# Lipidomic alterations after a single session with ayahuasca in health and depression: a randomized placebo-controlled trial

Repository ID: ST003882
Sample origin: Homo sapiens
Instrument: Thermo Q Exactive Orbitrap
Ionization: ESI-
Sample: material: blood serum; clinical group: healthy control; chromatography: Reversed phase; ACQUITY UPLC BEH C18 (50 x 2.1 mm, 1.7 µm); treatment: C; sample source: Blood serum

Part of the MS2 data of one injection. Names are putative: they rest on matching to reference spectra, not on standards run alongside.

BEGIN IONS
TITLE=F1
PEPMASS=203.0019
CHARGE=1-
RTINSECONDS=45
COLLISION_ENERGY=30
59.0138 72 C2H3O2- loss of C5H4O3S
79.9574 230
80.9652 61 HO3S- loss of C7H6O2
87.0088 23
123.0451 999 C7H7O2- loss of SO3
124.0484 85
139.1126 37
167.0212 21
201.1133 56
203.0020 707 C7H7O5S- precursor
END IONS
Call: Ion formula C7H7O5S-; adduct and structure open. Likely class: Organic sulfuric acids and derivatives.

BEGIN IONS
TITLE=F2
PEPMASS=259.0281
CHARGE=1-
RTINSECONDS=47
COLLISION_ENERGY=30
59.0138 36
82.9542 31
84.9512 24
87.0088 35
118.9421 49
137.0245 24
176.9008 51
179.0713 999 C10H11O3- loss of SO3
180.0752 110
221.8422 43
259.0280 220 C10H11O6S- precursor
END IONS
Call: Ion formula C10H11O6S-; adduct and structure open.

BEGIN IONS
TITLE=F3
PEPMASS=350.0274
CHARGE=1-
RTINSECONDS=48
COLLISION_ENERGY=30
59.0136 27
92.9280 69
96.9599 32
113.0179 411 C4H5N2S-
113.0609 67
119.0501 60 C8H7O-
131.0374 125 C8H5NO-•
146.0611 999 C9H8NO-
147.0645 99
164.0174 27 C8H6NOS- loss of C6H6N2O3S
176.9009 83
192.0124 102 C9H6NO2S- loss of C5H6N2O2S
210.0230 209 C9H8NO3S- loss of C5H4N2OS
234.8590 100
239.0924 108
252.0782 48 C14H10N3O2- loss of H2O2S2
274.8816 31
286.0657 460 C14H12N3O2S- loss of O2S
287.0687 79
292.8913 42
315.1447 60
350.0265 57 C14H12N3O4S2- precursor
END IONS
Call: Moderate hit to Meloxicam, Cc1cnc(NC(=O)C2=C(O)c3ccccc3S(=O)(=O)N2C)s1; C14H13N3O4S2 as [M-H]-. The formula is firmer than the structure. Alternative with the same formula: Cc1cnc(NC(=O)C2C(=O)c3ccccc3S(=O)(=O)N2C)s1. Class: Organoheterocyclic compounds > Benzothiazines.

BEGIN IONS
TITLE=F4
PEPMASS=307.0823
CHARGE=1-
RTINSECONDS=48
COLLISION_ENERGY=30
59.0138 942 C2H3O2-
61.9883 204
71.0138 136 C3H3O2-
78.9189 145
92.9279 118
96.9601 291
135.0452 146 C8H7O2- loss of C7H8O5
139.0070 771
141.0168 743
142.0202 127
147.0453 143 C9H7O2- loss of C6H8O5
154.9473 261
156.0577 228 C11H8O-•
174.0686 202 C11H10O2-•
175.0767 495 C11H11O2- loss of C4H4O5
179.0712 482 C10H11O3- loss of C5H4O4
181.0502 136 C9H9O4- loss of C6H6O3
200.0482 148 C12H8O3-•
219.0659 163 C12H11O4- loss of C3H4O3
263.0926 272 C14H15O5- loss of CO2
264.8504 192
307.0822 999 C15H15O7- precursor
END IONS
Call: Ion formula C15H15O7-; adduct and structure open.

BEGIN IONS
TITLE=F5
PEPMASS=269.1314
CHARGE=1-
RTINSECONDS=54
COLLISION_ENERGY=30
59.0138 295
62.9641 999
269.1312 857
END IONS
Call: Ion formula probably C14H22O3P-.

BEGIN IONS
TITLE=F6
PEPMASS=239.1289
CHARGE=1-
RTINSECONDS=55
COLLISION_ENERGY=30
59.0138 145 C2H3O2- loss of C11H16O2
61.9883 94
87.0086 25
89.0244 46 C3H5O3- loss of C10H14O
101.0606 50 C5H9O2- loss of C8H10O2
109.0659 34
111.0816 34
149.0093 180
150.0089 26
154.0634 291 C8H10O3-•
154.9475 50
157.1233 28
167.0200 52
167.1440 86 C11H19O- loss of C2O3
172.9581 64
179.1077 41 C11H15O2- loss of C2H4O2
182.0581 32
195.1389 999 C12H19O2- loss of CO2
196.1421 115
223.0281 150
224.0280 34
239.1292 72 C13H19O4- precursor
END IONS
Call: C13H19O4-; most likely C13H20O4 as [M-H]-. No structure assigned.

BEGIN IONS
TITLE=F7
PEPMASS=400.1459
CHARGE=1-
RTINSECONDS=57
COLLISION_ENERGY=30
59.0138 792 C2H3O2-
61.9882 115
70.0298 592 C3H4NO-
71.0138 329 C3H3O2-
73.0295 271 C3H5O2-
82.9542 128
89.0245 474 C3H5O3-
94.0299 87 C5H4NO-
101.0245 204 C4H5O3-
112.0405 954 C5H6NO2-
124.0400 141 C6H6NO2-
130.0508 273 C5H8NO3-
131.0347 85 C5H7O4-
142.0508 999 C6H8NO3-
143.0539 95
149.0456 381 C5H9O5-
160.0614 177 C6H10NO4-
226.9881 97
250.0934 253 C9H16NO7- loss of C5H10O5
256.9030 230
340.1246 129 C12H22NO10- loss of C2H4O2
341.1084 166 C12H21O11- loss of C2H5NO
END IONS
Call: Ion formula C14H26NO12-; adduct and structure open.

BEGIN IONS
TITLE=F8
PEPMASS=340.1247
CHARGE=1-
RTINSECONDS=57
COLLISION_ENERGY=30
59.0139 633 C2H3O2-
61.9881 165
70.0298 718 C3H4NO-
71.0138 456 C3H3O2-
73.0295 345 C3H5O2-
82.9542 90
86.0248 127 C3H4NO2-
87.0086 101 C3H3O3-
89.0245 594 C3H5O3-
100.0403 110 C4H6NO2-
101.0242 250 C4H5O3-
112.0404 999 C5H6NO2-
119.0349 128 C4H7O4-
124.0404 197 C6H6NO2-
130.0507 322 C5H8NO3-
142.0509 897 C6H8NO3- loss of C6H14O7
149.0458 172 C5H9O5- loss of C7H13NO5
174.9543 88
183.0122 115
196.9354 84
232.9246 763
256.9035 145
END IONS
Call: Ion formula C12H22NO10-; adduct and structure open.

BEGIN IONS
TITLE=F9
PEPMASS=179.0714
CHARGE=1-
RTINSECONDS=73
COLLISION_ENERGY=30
59.0139 17
72.0089 6
78.9589 7
92.0267 52 C6H4O-•
93.0346 116 C6H5O- loss of C4H6O2
94.9808 20
95.0139 25 C5H3O2- loss of C5H8O
96.9601 92
96.9695 31
108.0219 20
119.0504 8
135.0453 6
136.0165 259 C7H4O3-•
137.0245 220 C7H5O3- loss of C3H6
138.0277 19
149.0969 28
163.0400 12
177.0922 63
179.0713 999 C10H11O3- precursor
END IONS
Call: Tentative: Propylparaben (C10H12O3, [M-H]-), CCCOC(=O)c1ccc(O)cc1, or a close isomer. The isomer Ethyl 2-methoxybenzoate (CCOC(=O)c1ccccc1OC) fits about as well. (Benzenoids / Benzene and substituted derivatives)

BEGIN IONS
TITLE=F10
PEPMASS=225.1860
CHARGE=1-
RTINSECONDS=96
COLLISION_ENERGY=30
59.0138 999 C2H3O2- loss of C12H22
141.0170 59
167.0201 38
225.1858 181 C14H25O2- precursor
END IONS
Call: Ion formula C14H25O2-; adduct and structure open. Likely class: Fatty Acyls.
Candidates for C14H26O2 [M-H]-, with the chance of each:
  7E-Dodecenyl acetate, CCCCC=CCCCCCCOC(C)=O, p=0.25
  something else, p=0.75

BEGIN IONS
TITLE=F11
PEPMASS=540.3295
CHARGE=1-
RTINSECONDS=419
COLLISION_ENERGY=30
59.0138 141 C2H3O2-
61.9883 654
78.9589 35
217.0028 86
224.0692 87 C7H15NO5P-
242.0797 28
255.2050 25
255.2330 999 C16H31O2-
255.2607 28
256.2366 159
374.9923 37
389.2576 20
480.3099 312 C23H47NO7P- loss of C2H4O2
481.3121 79
END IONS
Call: Fragments are those of a lysophosphatidylcholine. Mass fits LPC 16:0, C24H50NO7P, as [M+HCOO]-.

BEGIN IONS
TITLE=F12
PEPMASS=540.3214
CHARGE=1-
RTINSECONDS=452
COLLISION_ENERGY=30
59.0138 156 C2H3O2-
61.9883 999
91.9190 21
217.0031 77 C4H9O8S-
255.2335 24
374.9929 25
389.2566 22
END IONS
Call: The ion is best explained as C25H50NO9S-.

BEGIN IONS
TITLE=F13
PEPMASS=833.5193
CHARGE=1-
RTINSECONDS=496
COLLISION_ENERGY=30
59.0138 40
61.9882 59
78.9590 283 O3P-
96.9698 103 H2O4P-
152.9959 302 C3H6O5P-
223.0012 191 C6H8O7P-
241.0118 659 C6H10O8P-
241.0363 32
255.2330 999 C16H31O2-
256.2367 157
259.0222 65 C6H12O9P-
279.2330 961 C18H31O2-
279.2646 31
280.2368 167
281.2484 41 C18H33O2-
297.0388 80 C9H14O9P-
315.0494 34
391.2262 122 C19H36O6P-
392.2289 39
415.2264 40 C21H36O6P-
553.2793 77 C25H46O11P-
833.5195 410 C43H78O13P- precursor
END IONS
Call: PI 16:0_18:2, C43H79O13P, [M-H]-; phosphatidylinositol by its class-specific fragments.

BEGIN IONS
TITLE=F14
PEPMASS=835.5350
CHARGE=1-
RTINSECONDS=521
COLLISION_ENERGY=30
59.0138 77 C2H3O2-
61.9882 138
78.9590 391 O3P-
96.9698 91 H2O4P-
152.9958 423 C3H6O5P-
223.0009 243 C6H8O7P-
241.0117 966 C6H10O8P-
253.2177 292 C16H29O2-
254.2202 66
255.2332 985 C16H31O2-
255.2601 43
256.2366 155
259.0229 70 C6H12O9P-
281.2485 999 C18H33O2-
282.2534 195
283.2646 342 C18H35O2-
284.2676 90
297.0380 94 C9H14O9P-
315.0496 45 C9H16O10P-
391.2259 199 C19H36O6P-
553.2787 96 C25H46O11P-
835.5324 509 C43H80O13P- precursor
END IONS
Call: Head-group and chain ions give phosphatidylinositol: PI 16:0_18:1, C43H81O13P, [M-H]-.

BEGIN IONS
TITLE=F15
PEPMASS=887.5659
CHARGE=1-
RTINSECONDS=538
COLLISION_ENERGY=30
61.9881 66
78.9589 307 O3P-
94.9248 24
96.9699 90 H2O4P-
152.9959 320 C3H6O5P-
223.0010 154 C6H8O7P-
241.0117 675 C6H10O8P-
242.0161 38
259.0226 54 C6H12O9P-
259.7711 21
283.2643 999 C18H35O2-
284.2679 140
297.0374 59 C9H14O9P-
303.2325 32
305.2484 773 C20H33O2-
306.2531 145
419.2585 140 C28H35O3-
420.2679 28
479.4477 26
581.3087 88 C27H50O11P-
779.2790 21
887.5648 476 C47H84O13P- precursor
END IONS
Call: phosphatidylinositol; PI 18:0_20:3; C47H85O13P; [M-H]-.

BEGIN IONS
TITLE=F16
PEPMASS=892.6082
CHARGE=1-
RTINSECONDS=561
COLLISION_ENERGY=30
78.9589 67
113.0612 21
124.9913 37
162.1265 23
168.0433 125
224.0691 99 C7H15NO5P-
229.1960 73 C17H25-
281.2481 38
283.2665 999
284.2420 45
284.2705 172
327.2330 842 C22H31O2-
328.2369 179
454.3362 20
508.3416 140
587.1638 22
745.7542 21
774.9875 22
815.6212 25
818.5728 381 C47H81NO8P- loss of C3H6O2
819.5765 221 C47H82NO8P-•
820.5770 36
END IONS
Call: [M+CH3COO]- of PC 40:6, C48H84NO8P; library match, given at the level the spectrum supports. Compound class: phosphatidylcholine.

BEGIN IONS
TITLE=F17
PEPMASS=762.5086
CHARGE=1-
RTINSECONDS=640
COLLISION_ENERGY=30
59.0138 215 C2H3O2-
61.9883 167
78.9591 106 O3P-
87.0087 29
140.0118 157 C2H7NO4P-
141.0167 25
196.0379 99 C5H11NO5P-
229.1966 47 C17H25-
255.2130 21
255.2330 999 C16H31O2-
256.2365 161
283.2426 239 C21H31-
283.2654 274
284.2459 43
284.2681 54
327.2330 697 C22H31O2-
328.2362 137
434.2682 21
452.2796 93
762.5084 110 C43H73NO8P- precursor
END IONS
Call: Fragments are those of a phosphatidylethanolamine. Mass fits PE 16:0_22:6, C43H74NO8P, as [M-H]-. Chain lengths come from the fragments; sn-positions and double-bond positions are open.

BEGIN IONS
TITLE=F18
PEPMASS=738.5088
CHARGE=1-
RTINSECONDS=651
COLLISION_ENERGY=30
59.0138 280 C2H3O2-
61.9883 246
78.9590 48 O3P-
91.9180 23
112.9853 20
125.0970 28
140.0116 92 C2H7NO4P-
141.0167 28
196.0380 77 C5H11NO5P-
255.2330 728 C16H31O2-
256.2367 120
259.2433 98 C19H31-
303.2329 999 C20H31O2-
304.2363 237
452.2776 62 C21H43NO7P-
738.5084 99 C41H73NO8P- precursor
END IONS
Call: phosphatidylethanolamine; PE 16:0_20:4; C41H74NO8P; [M-H]-.

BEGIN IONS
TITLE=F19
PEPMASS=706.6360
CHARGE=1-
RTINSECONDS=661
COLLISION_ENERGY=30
59.0138 999 C2H3O2-
61.9883 279
112.9856 56
235.2062 87 C16H27O-
237.2225 108 C16H29O-
261.2220 53 C18H29O-
263.2383 76 C18H31O-
299.2586 43 C18H35O3-
347.3313 86 C24H43O-
349.3472 76 C24H45O-
364.3597 58 C24H46NO-
365.3400 46
366.3791 39
390.3742 351 C26H48NO-
391.3775 91
392.3900 256 C26H50NO-
393.3932 54
408.3849 36
598.5927 35
616.6019 60 C41H78NO2- loss of C3H6O3
646.6151 610 C42H80NO3- loss of C2H4O2
647.6176 318
END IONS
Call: Ion formula C44H84NO5-; adduct and structure open. Likely class: Sphingolipids.

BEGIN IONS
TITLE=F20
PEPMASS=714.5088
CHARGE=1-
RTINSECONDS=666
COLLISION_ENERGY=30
59.0131 78 C2H3O2-
61.9876 191
78.9583 20
140.0120 62 C2H7NO4P-
196.0376 30
253.2170 34
255.2330 354 C16H31O2-
256.2365 60
279.2330 999 C18H31O2-
280.2365 183
281.2482 37
387.2755 141
452.2784 30
714.5091 56 C39H73NO8P- precursor
END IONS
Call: Head-group and chain ions give phosphatidylethanolamine: PE 16:0_18:2, C39H74NO8P, [M-H]-.

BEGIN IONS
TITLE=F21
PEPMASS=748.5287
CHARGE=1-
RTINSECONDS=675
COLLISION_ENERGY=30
59.0138 629 C2H3O2-
61.9883 200
78.9590 130 O3P-
124.9913 51
140.0117 83 C2H7NO4P-
196.0385 62 C5H11NO5P-
205.1964 38
259.2432 79 C19H31-
283.2430 63 C21H31-
303.2329 999 C20H31O2-
304.2367 212
327.2327 130 C22H31O2-
328.2362 32
438.2975 54
444.2894 48 C23H43NO5P-
462.2994 128 C23H45NO6P-
687.3105 57
687.5615 143
688.5628 86
689.3063 33
689.5573 37
748.5281 138 C43H75NO7P- precursor
END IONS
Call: Ion formula C43H75NO7P-; adduct and structure open. Likely class: Glycerophospholipids.

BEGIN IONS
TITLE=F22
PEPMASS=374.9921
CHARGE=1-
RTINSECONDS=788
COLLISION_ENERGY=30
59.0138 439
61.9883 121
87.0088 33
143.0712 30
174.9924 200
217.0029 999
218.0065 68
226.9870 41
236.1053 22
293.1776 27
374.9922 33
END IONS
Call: No annotation.

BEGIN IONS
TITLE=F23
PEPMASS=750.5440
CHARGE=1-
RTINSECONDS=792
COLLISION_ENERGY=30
59.0138 70 C2H3O2-
61.9883 157
78.9590 78 O3P-
140.0118 80 C2H7NO4P-
196.0383 53 C5H11NO5P-
205.1963 20
259.2429 85 C19H31-
267.2690 40
303.2329 999 C20H31O2-
304.2363 205
305.2465 29
331.2644 49 C22H35O2-
446.3028 47 C23H45NO5P-
464.3146 126 C23H47NO6P-
465.3179 31
750.5482 102 C43H77NO7P- precursor
END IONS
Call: Ion formula C43H77NO7P-; adduct and structure open. Likely class: Glycerophospholipids.
